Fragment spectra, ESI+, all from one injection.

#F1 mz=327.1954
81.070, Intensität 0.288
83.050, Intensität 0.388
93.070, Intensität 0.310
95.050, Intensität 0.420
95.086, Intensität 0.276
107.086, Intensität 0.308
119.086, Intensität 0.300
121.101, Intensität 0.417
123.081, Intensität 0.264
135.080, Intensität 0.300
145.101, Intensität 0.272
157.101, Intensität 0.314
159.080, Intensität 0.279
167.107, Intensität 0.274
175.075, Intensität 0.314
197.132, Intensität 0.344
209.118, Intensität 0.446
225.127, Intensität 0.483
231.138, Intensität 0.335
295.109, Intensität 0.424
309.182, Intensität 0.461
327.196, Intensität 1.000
Ion formula C21H27O3+; adduct and structure open. Confidence 1.00. tR 8.4 min.
Peak assignments: 327.196 = C21H27O3+ precursor; 231.138 = C15H19O2+ (loss of C6H8O); 225.127 = C16H17O+; 209.118 = C12H17O3+; 197.132 = C15H17+; 175.075 = C11H11O2+; 167.107 = C10H15O2+; 159.080 = C11H11O+; 157.101 = C12H13+; 119.086 = C9H11+; 107.086 = C8H11+; 95.086 = C7H11+; 95.050 = C6H7O+; 93.070 = C7H9+; 83.050 = C5H7O+; 81.070 = C6H9+

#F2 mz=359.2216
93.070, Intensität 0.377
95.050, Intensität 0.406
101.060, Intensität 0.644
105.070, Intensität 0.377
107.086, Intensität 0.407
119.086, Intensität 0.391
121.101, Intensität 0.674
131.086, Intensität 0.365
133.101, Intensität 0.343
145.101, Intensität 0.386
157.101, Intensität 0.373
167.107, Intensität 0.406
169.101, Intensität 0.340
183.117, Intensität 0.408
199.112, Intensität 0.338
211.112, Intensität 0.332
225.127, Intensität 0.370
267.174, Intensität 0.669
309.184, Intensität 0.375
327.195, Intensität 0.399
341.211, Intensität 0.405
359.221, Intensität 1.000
Ion formula C22H31O4+; adduct and structure open. Confidence 1.00. tR 8.4 min.
Peak assignments: 359.221 = C22H31O4+ precursor; 341.211 = C22H29O3+ (loss of H2O); 327.195 = C21H27O3+ (loss of CH4O); 309.184 = C21H25O2+ (loss of CH6O2); 267.174 = C19H23O+ (loss of C3H8O3); 225.127 = C16H17O+; 211.112 = C15H15O+; 199.112 = C14H15O+; 183.117 = C14H15+; 169.101 = C13H13+; 167.107 = C10H15O2+; 157.101 = C12H13+; 131.086 = C10H11+; 119.086 = C9H11+; 107.086 = C8H11+; 105.070 = C8H9+; 101.060 = C5H9O2+; 95.050 = C6H7O+; 93.070 = C7H9+

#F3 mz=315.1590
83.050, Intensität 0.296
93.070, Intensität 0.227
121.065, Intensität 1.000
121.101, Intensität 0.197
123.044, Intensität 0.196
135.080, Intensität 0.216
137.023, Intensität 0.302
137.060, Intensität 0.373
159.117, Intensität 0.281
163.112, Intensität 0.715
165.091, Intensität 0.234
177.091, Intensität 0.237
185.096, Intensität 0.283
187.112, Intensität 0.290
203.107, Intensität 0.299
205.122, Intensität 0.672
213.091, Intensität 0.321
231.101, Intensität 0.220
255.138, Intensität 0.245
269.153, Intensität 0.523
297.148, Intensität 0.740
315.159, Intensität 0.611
Ion formula C19H23O4+; adduct and structure open. Confidence 1.00. tR 8.5 min.
Peak assignments: 315.159 = C19H23O4+ precursor; 297.148 = C19H21O3+ (loss of H2O); 269.153 = C18H21O2+ (loss of CH2O2); 255.138 = C17H19O2+ (loss of C2H4O2); 231.101 = C14H15O3+ (loss of C5H8O); 213.091 = C14H13O2+; 205.122 = C13H17O2+; 203.107 = C13H15O2+; 187.112 = C13H15O+; 185.096 = C13H13O+; 177.091 = C11H13O2+; 165.091 = C10H13O2+; 163.112 = C11H15O+; 159.117 = C12H15+; 137.060 = C8H9O2+; 137.023 = C7H5O3+; 123.044 = C7H7O2+; 121.065 = C8H9O+; 93.070 = C7H9+; 83.050 = C5H7O+

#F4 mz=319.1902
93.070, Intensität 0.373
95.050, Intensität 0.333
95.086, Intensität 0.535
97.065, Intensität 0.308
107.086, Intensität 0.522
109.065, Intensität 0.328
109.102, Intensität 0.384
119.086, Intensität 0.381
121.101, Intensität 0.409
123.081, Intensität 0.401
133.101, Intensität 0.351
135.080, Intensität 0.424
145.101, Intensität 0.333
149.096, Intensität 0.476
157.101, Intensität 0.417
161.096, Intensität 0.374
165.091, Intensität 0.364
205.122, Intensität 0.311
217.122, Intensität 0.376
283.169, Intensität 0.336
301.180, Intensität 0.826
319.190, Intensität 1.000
Ion formula C19H27O4+; adduct and structure open. Confidence 1.00. tR 8.5 min.
Peak assignments: 319.190 = C19H27O4+ precursor; 301.180 = C19H25O3+ (loss of H2O); 283.169 = C19H23O2+ (loss of 2 H2O); 217.122 = C14H17O2+; 205.122 = C13H17O2+; 165.091 = C10H13O2+; 161.096 = C11H13O+; 157.101 = C12H13+; 119.086 = C9H11+; 109.102 = C8H13+; 109.065 = C7H9O+; 107.086 = C8H11+; 97.065 = C6H9O+; 95.086 = C7H11+; 95.050 = C6H7O+; 93.070 = C7H9+

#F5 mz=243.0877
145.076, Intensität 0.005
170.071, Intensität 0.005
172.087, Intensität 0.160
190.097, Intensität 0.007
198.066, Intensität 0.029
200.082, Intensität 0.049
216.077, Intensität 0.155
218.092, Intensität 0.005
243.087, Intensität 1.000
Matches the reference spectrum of lumichrome. Formula C12H10N4O2, ion [M+H]+, structure Cc1cc2nc3[nH]c(=O)[nH]c(=O)c3nc2cc1C. tR 8.5 min.
Peak assignments: 243.087 = C12H11N4O2+ precursor; 216.077 = C11H10N3O2+ (loss of HCN); 200.082 = C11H10N3O+ (loss of HNCO); 198.066 = C11H8N3O+ (loss of CH3NO); 172.087 = C10H10N3+ (loss of C2HNO2)

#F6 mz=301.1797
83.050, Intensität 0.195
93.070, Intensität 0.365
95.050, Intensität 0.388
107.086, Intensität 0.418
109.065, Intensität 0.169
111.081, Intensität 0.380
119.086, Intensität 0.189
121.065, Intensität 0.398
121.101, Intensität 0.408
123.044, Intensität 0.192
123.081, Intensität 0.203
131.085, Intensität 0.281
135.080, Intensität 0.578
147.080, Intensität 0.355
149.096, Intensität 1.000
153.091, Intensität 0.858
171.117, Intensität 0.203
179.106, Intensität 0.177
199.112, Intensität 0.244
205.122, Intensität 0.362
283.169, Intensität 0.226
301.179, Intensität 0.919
Ion formula C19H25O3+; adduct and structure open. Confidence 1.00. tR 8.5 min.
Peak assignments: 301.179 = C19H25O3+ precursor; 283.169 = C19H23O2+ (loss of H2O); 205.122 = C13H17O2+ (loss of C6H8O); 199.112 = C14H15O+; 179.106 = C11H15O2+; 171.117 = C13H15+; 153.091 = C9H13O2+; 147.080 = C10H11O+; 131.085 = C10H11+; 123.044 = C7H7O2+; 121.065 = C8H9O+; 119.086 = C9H11+; 111.081 = C7H11O+; 109.065 = C7H9O+; 107.086 = C8H11+; 95.050 = C6H7O+; 93.070 = C7H9+; 83.050 = C5H7O+

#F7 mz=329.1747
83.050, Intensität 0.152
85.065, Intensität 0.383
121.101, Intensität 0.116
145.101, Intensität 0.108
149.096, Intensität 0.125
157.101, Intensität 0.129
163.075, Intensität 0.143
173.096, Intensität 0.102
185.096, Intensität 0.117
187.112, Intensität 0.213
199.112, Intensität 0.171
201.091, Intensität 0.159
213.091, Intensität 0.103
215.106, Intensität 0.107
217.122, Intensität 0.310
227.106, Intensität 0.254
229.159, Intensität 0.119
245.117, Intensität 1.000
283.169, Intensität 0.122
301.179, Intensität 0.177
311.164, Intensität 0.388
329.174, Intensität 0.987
Ion formula C20H25O4+; adduct and structure open. Confidence 1.00. tR 8.5 min.
Peak assignments: 329.174 = C20H25O4+ precursor; 311.164 = C20H23O3+ (loss of H2O); 301.179 = C19H25O3+ (loss of CO); 283.169 = C19H23O2+ (loss of CH2O2); 245.117 = C15H17O3+ (loss of C5H8O); 229.159 = C16H21O+; 227.106 = C15H15O2+; 217.122 = C14H17O2+; 215.106 = C14H15O2+; 213.091 = C14H13O2+; 201.091 = C13H13O2+; 199.112 = C14H15O+; 187.112 = C13H15O+; 185.096 = C13H13O+; 173.096 = C12H13O+; 163.075 = C10H11O2+; 157.101 = C12H13+; 85.065 = C5H9O+; 83.050 = C5H7O+

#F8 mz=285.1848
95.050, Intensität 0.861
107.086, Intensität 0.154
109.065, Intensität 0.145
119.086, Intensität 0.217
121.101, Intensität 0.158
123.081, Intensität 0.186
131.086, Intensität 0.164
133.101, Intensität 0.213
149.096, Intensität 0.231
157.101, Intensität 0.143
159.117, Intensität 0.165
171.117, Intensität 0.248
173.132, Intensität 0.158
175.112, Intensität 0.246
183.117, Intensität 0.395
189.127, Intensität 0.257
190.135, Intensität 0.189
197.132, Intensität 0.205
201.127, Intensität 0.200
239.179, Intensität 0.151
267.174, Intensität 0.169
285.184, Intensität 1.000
Ion formula C19H25O2+; adduct and structure open. Confidence 1.00. tR 8.5 min.
Peak assignments: 285.184 = C19H25O2+ precursor; 267.174 = C19H23O+ (loss of H2O); 239.179 = C18H23+ (loss of CH2O2); 201.127 = C14H17O+ (loss of C5H8O); 197.132 = C15H17+ (loss of C4H8O2); 190.135 = C13H18O+•; 189.127 = C13H17O+ (loss of C6H8O); 183.117 = C14H15+; 175.112 = C12H15O+; 173.132 = C13H17+; 171.117 = C13H15+; 159.117 = C12H15+; 157.101 = C12H13+; 131.086 = C10H11+; 119.086 = C9H11+; 109.065 = C7H9O+; 107.086 = C8H11+; 95.050 = C6H7O+

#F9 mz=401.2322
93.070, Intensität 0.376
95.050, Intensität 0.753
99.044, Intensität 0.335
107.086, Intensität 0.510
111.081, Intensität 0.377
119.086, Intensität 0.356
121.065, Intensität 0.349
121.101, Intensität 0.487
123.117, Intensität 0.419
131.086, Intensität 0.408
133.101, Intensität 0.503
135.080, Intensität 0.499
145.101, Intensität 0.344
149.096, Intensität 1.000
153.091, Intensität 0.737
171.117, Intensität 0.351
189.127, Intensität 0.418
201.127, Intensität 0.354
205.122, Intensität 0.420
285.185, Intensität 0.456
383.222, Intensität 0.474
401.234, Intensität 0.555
C24H33O5+; most likely C24H32O5 as [M+H]+. No structure assigned. Confidence 0.95. tR 8.5 min.
Peak assignments: 401.234 = C24H33O5+ precursor; 383.222 = C24H31O4+ (loss of H2O); 285.185 = C19H25O2+; 205.122 = C13H17O2+; 201.127 = C14H17O+; 189.127 = C13H17O+; 171.117 = C13H15+; 153.091 = C9H13O2+; 131.086 = C10H11+; 123.117 = C9H15+; 121.065 = C8H9O+; 119.086 = C9H11+; 111.081 = C7H11O+; 107.086 = C8H11+; 99.044 = C5H7O2+; 95.050 = C6H7O+; 93.070 = C7H9+

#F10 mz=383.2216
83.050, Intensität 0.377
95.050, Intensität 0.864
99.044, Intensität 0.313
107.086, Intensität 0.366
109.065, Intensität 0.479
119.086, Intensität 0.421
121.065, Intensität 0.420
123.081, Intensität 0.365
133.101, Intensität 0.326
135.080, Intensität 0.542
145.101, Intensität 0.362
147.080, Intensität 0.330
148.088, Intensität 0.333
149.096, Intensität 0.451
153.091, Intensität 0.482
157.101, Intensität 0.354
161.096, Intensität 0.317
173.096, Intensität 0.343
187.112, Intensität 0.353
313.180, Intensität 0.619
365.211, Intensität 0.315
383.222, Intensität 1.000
Ion formula C24H31O4+; adduct and structure open. Confidence 1.00. tR 8.5 min.
Peak assignments: 383.222 = C24H31O4+ precursor; 365.211 = C24H29O3+ (loss of H2O); 313.180 = C20H25O3+ (loss of C4H6O); 187.112 = C13H15O+; 173.096 = C12H13O+; 161.096 = C11H13O+; 157.101 = C12H13+; 153.091 = C9H13O2+; 148.088 = C10H12O+•; 147.080 = C10H11O+; 121.065 = C8H9O+; 119.086 = C9H11+; 109.065 = C7H9O+; 107.086 = C8H11+; 99.044 = C5H7O2+; 95.050 = C6H7O+; 83.050 = C5H7O+

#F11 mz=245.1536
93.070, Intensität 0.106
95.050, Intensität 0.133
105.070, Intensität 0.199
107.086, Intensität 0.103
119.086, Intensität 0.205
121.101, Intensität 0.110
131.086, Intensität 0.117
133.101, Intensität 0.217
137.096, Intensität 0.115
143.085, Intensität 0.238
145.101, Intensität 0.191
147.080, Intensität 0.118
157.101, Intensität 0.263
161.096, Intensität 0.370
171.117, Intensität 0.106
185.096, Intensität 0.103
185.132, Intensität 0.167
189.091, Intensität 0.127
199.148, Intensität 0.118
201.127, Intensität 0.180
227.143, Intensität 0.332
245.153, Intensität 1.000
Ion formula C16H21O2+; adduct and structure open. Confidence 1.00. tR 8.5 min.
Peak assignments: 245.153 = C16H21O2+ precursor; 227.143 = C16H19O+ (loss of H2O); 201.127 = C14H17O+ (loss of C2H4O); 199.148 = C15H19+ (loss of CH2O2); 189.091 = C12H13O2+ (loss of C4H8); 185.132 = C14H17+ (loss of C2H4O2); 185.096 = C13H13O+ (loss of C3H8O); 171.117 = C13H15+ (loss of C3H6O2); 161.096 = C11H13O+ (loss of C5H8O); 157.101 = C12H13+ (loss of C4H8O2); 147.080 = C10H11O+ (loss of C6H10O); 143.085 = C11H11+; 137.096 = C9H13O+; 131.086 = C10H11+; 119.086 = C9H11+; 107.086 = C8H11+; 105.070 = C8H9+; 95.050 = C6H7O+; 93.070 = C7H9+

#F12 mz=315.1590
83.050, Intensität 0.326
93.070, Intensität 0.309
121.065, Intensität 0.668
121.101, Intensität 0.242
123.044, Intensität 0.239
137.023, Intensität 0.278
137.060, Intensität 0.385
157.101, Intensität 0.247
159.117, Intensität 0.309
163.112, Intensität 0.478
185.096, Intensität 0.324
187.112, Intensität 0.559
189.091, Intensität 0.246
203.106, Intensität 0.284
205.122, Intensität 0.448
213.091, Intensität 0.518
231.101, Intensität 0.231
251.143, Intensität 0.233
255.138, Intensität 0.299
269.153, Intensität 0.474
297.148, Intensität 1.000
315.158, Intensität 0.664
Ion formula C19H23O4+; adduct and structure open. Confidence 1.00. tR 8.6 min.
Peak assignments: 315.158 = C19H23O4+ precursor; 297.148 = C19H21O3+ (loss of H2O); 269.153 = C18H21O2+ (loss of CH2O2); 255.138 = C17H19O2+ (loss of C2H4O2); 251.143 = C18H19O+ (loss of CH2O2 + H2O); 231.101 = C14H15O3+ (loss of C5H8O); 213.091 = C14H13O2+; 205.122 = C13H17O2+; 203.106 = C13H15O2+; 189.091 = C12H13O2+; 187.112 = C13H15O+; 185.096 = C13H13O+; 163.112 = C11H15O+; 159.117 = C12H15+; 157.101 = C12H13+; 137.060 = C8H9O2+; 137.023 = C7H5O3+; 123.044 = C7H7O2+; 121.065 = C8H9O+; 93.070 = C7H9+; 83.050 = C5H7O+

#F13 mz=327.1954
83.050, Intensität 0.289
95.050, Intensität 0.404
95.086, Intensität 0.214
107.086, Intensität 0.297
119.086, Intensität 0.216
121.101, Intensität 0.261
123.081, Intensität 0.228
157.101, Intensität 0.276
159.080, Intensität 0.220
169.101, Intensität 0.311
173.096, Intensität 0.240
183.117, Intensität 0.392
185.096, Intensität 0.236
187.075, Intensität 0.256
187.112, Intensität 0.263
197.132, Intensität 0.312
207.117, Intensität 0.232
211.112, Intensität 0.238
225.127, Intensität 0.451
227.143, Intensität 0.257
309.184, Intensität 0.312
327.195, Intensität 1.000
Ion formula C21H27O3+; adduct and structure open. Confidence 1.00. tR 8.6 min.
Peak assignments: 327.195 = C21H27O3+ precursor; 309.184 = C21H25O2+ (loss of H2O); 227.143 = C16H19O+; 225.127 = C16H17O+; 211.112 = C15H15O+; 207.117 = C16H15+; 197.132 = C15H17+; 187.112 = C13H15O+; 187.075 = C12H11O2+; 185.096 = C13H13O+; 183.117 = C14H15+; 173.096 = C12H13O+; 169.101 = C13H13+; 159.080 = C11H11O+; 157.101 = C12H13+; 119.086 = C9H11+; 107.086 = C8H11+; 95.086 = C7H11+; 95.050 = C6H7O+; 83.050 = C5H7O+

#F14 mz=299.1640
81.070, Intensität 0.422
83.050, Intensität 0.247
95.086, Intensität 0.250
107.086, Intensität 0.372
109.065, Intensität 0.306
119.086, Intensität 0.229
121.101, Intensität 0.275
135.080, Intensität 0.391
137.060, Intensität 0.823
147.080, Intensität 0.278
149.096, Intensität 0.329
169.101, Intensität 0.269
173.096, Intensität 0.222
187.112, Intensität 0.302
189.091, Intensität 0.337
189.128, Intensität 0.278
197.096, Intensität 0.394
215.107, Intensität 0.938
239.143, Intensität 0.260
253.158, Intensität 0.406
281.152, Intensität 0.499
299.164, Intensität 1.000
Ion formula C19H23O3+; adduct and structure open. Confidence 1.00. tR 8.6 min.
Peak assignments: 299.164 = C19H23O3+ precursor; 253.158 = C18H21O+ (loss of CH2O2); 239.143 = C17H19O+ (loss of C2H4O2); 215.107 = C14H15O2+ (loss of C5H8O); 197.096 = C14H13O+; 189.128 = C13H17O+; 189.091 = C12H13O2+; 187.112 = C13H15O+; 173.096 = C12H13O+; 169.101 = C13H13+; 147.080 = C10H11O+; 137.060 = C8H9O2+; 119.086 = C9H11+; 109.065 = C7H9O+; 107.086 = C8H11+; 95.086 = C7H11+; 83.050 = C5H7O+; 81.070 = C6H9+

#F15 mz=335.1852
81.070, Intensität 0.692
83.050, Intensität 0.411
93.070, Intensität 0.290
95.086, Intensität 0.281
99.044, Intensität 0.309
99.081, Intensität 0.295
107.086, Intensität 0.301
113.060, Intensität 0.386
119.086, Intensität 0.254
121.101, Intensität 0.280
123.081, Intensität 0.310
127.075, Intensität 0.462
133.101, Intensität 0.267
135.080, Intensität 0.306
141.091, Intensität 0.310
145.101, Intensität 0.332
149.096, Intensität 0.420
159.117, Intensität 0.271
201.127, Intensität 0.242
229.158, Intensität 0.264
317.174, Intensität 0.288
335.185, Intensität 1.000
Ion formula C19H27O5+; adduct and structure open. Confidence 1.00. tR 8.6 min.
Peak assignments: 335.185 = C19H27O5+ precursor; 317.174 = C19H25O4+ (loss of H2O); 229.158 = C16H21O+; 201.127 = C14H17O+; 159.117 = C12H15+; 141.091 = C8H13O2+; 127.075 = C7H11O2+; 119.086 = C9H11+; 113.060 = C6H9O2+; 107.086 = C8H11+; 99.081 = C6H11O+; 99.044 = C5H7O2+; 95.086 = C7H11+; 93.070 = C7H9+; 83.050 = C5H7O+; 81.070 = C6H9+

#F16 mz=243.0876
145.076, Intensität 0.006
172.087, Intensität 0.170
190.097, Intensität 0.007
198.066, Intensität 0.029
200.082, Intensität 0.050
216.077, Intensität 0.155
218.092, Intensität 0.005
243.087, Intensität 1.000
Putatively lumichrome (C12H10N4O2, [M+H]+): Cc1cc2nc3[nH]c(=O)[nH]c(=O)c3nc2cc1C Isomers are not excluded. tR 8.6 min.
Peak assignments: 243.087 = C12H11N4O2+ precursor; 216.077 = C11H10N3O2+ (loss of HCN); 200.082 = C11H10N3O+ (loss of HNCO); 198.066 = C11H8N3O+ (loss of CH3NO); 172.087 = C10H10N3+ (loss of C2HNO2)

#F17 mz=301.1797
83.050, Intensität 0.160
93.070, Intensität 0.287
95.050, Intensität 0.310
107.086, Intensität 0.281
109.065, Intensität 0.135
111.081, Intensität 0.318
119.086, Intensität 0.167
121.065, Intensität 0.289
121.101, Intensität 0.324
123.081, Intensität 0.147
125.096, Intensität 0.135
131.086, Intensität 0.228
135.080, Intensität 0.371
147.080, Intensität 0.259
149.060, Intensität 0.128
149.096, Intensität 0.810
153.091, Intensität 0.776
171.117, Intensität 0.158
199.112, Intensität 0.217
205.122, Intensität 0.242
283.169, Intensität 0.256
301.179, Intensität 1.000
Ion formula C19H25O3+; adduct and structure open. Confidence 1.00. tR 8.6 min.
Peak assignments: 301.179 = C19H25O3+ precursor; 283.169 = C19H23O2+ (loss of H2O); 205.122 = C13H17O2+ (loss of C6H8O); 199.112 = C14H15O+; 171.117 = C13H15+; 153.091 = C9H13O2+; 149.060 = C9H9O2+; 147.080 = C10H11O+; 131.086 = C10H11+; 125.096 = C8H13O+; 121.065 = C8H9O+; 119.086 = C9H11+; 111.081 = C7H11O+; 109.065 = C7H9O+; 107.086 = C8H11+; 95.050 = C6H7O+; 93.070 = C7H9+; 83.050 = C5H7O+

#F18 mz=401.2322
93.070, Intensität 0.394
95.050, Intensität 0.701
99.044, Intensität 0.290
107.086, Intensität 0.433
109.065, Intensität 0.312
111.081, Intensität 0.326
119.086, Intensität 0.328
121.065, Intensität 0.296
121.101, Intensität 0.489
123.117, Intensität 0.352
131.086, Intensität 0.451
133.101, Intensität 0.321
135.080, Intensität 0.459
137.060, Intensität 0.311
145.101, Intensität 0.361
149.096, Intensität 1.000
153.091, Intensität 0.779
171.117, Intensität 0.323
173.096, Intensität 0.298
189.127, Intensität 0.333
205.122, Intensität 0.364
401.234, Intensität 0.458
C24H33O5+; most likely C24H32O5 as [M+H]+. No structure assigned. Confidence 0.95. tR 8.6 min.
Peak assignments: 401.234 = C24H33O5+ precursor; 205.122 = C13H17O2+; 189.127 = C13H17O+; 173.096 = C12H13O+; 171.117 = C13H15+; 153.091 = C9H13O2+; 137.060 = C8H9O2+; 131.086 = C10H11+; 123.117 = C9H15+; 121.065 = C8H9O+; 119.086 = C9H11+; 111.081 = C7H11O+; 109.065 = C7H9O+; 107.086 = C8H11+; 99.044 = C5H7O2+; 95.050 = C6H7O+; 93.070 = C7H9+

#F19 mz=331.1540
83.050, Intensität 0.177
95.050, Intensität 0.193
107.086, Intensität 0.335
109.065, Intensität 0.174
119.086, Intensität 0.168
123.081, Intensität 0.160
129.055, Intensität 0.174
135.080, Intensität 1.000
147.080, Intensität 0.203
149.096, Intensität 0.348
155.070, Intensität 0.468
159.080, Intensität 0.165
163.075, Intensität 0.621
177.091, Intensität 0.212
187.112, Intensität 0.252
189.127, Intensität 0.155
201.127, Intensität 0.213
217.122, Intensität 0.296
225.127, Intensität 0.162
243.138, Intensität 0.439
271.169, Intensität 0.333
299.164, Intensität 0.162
Ion formula C19H23O5+; adduct and structure open. Confidence 1.00. tR 8.6 min.
Peak assignments: 243.138 = C16H19O2+ (loss of C3H4O3); 225.127 = C16H17O+; 217.122 = C14H17O2+; 201.127 = C14H17O+; 189.127 = C13H17O+; 187.112 = C13H15O+; 177.091 = C11H13O2+; 163.075 = C10H11O2+; 159.080 = C11H11O+; 155.070 = C8H11O3+; 147.080 = C10H11O+; 129.055 = C6H9O3+; 119.086 = C9H11+; 109.065 = C7H9O+; 107.086 = C8H11+; 95.050 = C6H7O+; 83.050 = C5H7O+

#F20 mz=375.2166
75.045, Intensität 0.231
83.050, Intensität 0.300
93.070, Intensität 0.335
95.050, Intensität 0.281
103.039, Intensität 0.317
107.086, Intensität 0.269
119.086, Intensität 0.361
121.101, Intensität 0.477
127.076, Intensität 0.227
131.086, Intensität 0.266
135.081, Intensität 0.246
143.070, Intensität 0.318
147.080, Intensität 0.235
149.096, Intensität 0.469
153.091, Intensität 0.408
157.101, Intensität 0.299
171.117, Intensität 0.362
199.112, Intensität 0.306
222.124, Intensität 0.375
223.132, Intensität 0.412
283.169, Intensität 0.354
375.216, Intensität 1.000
Ion formula C22H31O5+; adduct and structure open. Confidence 1.00. tR 8.6 min.
Peak assignments: 375.216 = C22H31O5+ precursor; 283.169 = C19H23O2+ (loss of C3H8O3); 222.124 = C13H18O3+•; 199.112 = C14H15O+; 171.117 = C13H15+; 157.101 = C12H13+; 153.091 = C9H13O2+; 147.080 = C10H11O+; 143.070 = C7H11O3+; 131.086 = C10H11+; 127.076 = C7H11O2+; 119.086 = C9H11+; 107.086 = C8H11+; 103.039 = C4H7O3+; 95.050 = C6H7O+; 93.070 = C7H9+; 83.050 = C5H7O+; 75.045 = C3H7O2+

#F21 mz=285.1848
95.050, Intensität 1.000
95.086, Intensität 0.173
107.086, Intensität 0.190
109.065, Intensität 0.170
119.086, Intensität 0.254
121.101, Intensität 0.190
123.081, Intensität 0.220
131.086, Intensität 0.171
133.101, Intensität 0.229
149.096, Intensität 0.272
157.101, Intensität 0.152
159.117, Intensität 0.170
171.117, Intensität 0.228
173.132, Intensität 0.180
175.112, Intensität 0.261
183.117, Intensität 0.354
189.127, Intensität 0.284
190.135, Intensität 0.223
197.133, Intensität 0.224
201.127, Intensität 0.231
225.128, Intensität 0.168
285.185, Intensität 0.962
Ion formula C19H25O2+; adduct and structure open. Confidence 1.00. tR 8.6 min.
Peak assignments: 285.185 = C19H25O2+ precursor; 225.128 = C16H17O+ (loss of C3H8O); 201.127 = C14H17O+ (loss of C5H8O); 197.133 = C15H17+ (loss of C4H8O2); 190.135 = C13H18O+•; 189.127 = C13H17O+ (loss of C6H8O); 183.117 = C14H15+; 175.112 = C12H15O+; 173.132 = C13H17+; 171.117 = C13H15+; 159.117 = C12H15+; 157.101 = C12H13+; 131.086 = C10H11+; 119.086 = C9H11+; 109.065 = C7H9O+; 107.086 = C8H11+; 95.086 = C7H11+; 95.050 = C6H7O+

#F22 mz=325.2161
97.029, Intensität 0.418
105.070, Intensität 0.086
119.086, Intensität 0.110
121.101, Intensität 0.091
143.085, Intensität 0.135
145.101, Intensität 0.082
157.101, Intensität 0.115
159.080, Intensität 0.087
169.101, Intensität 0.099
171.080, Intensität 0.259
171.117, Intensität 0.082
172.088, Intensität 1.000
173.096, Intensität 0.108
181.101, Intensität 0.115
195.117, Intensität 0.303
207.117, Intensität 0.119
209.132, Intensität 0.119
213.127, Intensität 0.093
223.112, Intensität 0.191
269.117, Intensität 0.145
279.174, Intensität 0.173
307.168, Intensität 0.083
Best ion formula, uncertain: C22H29O2+. Confidence 0.85. tR 8.6 min.
Peak assignments: 279.174 = C20H23O+ (loss of C2H6O); 223.112 = C16H15O+; 213.127 = C15H17O+; 209.132 = C16H17+; 207.117 = C16H15+; 195.117 = C15H15+; 181.101 = C14H13+; 173.096 = C12H13O+; 172.088 = C12H12O+•; 171.117 = C13H15+; 171.080 = C12H11O+; 169.101 = C13H13+; 159.080 = C11H11O+; 157.101 = C12H13+; 143.085 = C11H11+; 119.086 = C9H11+; 105.070 = C8H9+; 97.029 = C5H5O2+

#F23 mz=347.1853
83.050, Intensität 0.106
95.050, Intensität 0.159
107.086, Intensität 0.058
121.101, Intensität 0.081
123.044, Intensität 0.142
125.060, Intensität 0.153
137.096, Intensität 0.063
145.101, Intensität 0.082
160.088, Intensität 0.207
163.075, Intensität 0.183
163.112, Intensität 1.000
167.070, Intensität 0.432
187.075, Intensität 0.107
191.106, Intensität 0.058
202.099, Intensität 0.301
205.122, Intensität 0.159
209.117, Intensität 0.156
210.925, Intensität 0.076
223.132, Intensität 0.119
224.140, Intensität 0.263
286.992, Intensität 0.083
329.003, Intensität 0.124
Ion formula C20H27O5+; adduct and structure open. Confidence 1.00. tR 8.6 min.
Peak assignments: 224.140 = C13H20O3+•; 223.132 = C13H19O3+; 209.117 = C12H17O3+; 205.122 = C13H17O2+; 202.099 = C13H14O2+•; 191.106 = C12H15O2+; 187.075 = C12H11O2+; 167.070 = C9H11O3+; 163.112 = C11H15O+; 163.075 = C10H11O2+; 160.088 = C11H12O+•; 137.096 = C9H13O+; 125.060 = C7H9O2+; 123.044 = C7H7O2+; 107.086 = C8H11+; 95.050 = C6H7O+; 83.050 = C5H7O+

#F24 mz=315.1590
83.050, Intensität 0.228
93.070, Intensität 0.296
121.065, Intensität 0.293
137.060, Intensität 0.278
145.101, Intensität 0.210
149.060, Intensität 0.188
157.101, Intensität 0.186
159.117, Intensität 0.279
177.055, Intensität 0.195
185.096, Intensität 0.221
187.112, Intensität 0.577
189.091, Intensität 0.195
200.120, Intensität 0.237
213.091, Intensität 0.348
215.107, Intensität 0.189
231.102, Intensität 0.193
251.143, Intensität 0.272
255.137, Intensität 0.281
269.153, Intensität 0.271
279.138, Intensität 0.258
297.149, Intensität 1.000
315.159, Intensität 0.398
Ion formula C19H23O4+; adduct and structure open. Confidence 1.00. tR 8.6 min.
Peak assignments: 315.159 = C19H23O4+ precursor; 297.149 = C19H21O3+ (loss of H2O); 279.138 = C19H19O2+ (loss of 2 H2O); 269.153 = C18H21O2+ (loss of CH2O2); 255.137 = C17H19O2+ (loss of C2H4O2); 251.143 = C18H19O+ (loss of CH2O2 + H2O); 231.102 = C14H15O3+ (loss of C5H8O); 215.107 = C14H15O2+; 213.091 = C14H13O2+; 200.120 = C14H16O+•; 189.091 = C12H13O2+; 187.112 = C13H15O+; 185.096 = C13H13O+; 177.055 = C10H9O3+; 159.117 = C12H15+; 157.101 = C12H13+; 149.060 = C9H9O2+; 137.060 = C8H9O2+; 121.065 = C8H9O+; 93.070 = C7H9+; 83.050 = C5H7O+

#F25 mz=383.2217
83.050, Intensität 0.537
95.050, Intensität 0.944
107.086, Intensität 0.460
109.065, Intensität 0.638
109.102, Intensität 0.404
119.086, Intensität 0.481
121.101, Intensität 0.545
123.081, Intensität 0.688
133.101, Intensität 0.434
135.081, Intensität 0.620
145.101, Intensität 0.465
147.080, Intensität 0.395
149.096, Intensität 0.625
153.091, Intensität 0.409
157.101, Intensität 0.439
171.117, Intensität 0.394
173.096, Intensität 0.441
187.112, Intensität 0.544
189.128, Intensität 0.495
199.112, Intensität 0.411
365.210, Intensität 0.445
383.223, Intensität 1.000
Ion formula C24H31O4+; adduct and structure open. Confidence 1.00. tR 8.6 min.
Peak assignments: 383.223 = C24H31O4+ precursor; 199.112 = C14H15O+; 189.128 = C13H17O+; 187.112 = C13H15O+; 173.096 = C12H13O+; 171.117 = C13H15+; 157.101 = C12H13+; 153.091 = C9H13O2+; 147.080 = C10H11O+; 119.086 = C9H11+; 109.102 = C8H13+; 109.065 = C7H9O+; 107.086 = C8H11+; 95.050 = C6H7O+; 83.050 = C5H7O+

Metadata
Organism listed for the study: Bacillariophyta
Acquired on: Q Exactive
Preparation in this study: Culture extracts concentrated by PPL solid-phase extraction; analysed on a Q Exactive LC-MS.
Study design: The design appears to include several culture groups (coded 1, 2 and C) with blanks and a pooled QC.
Sample: extract: PPL solid-phase extraction
Data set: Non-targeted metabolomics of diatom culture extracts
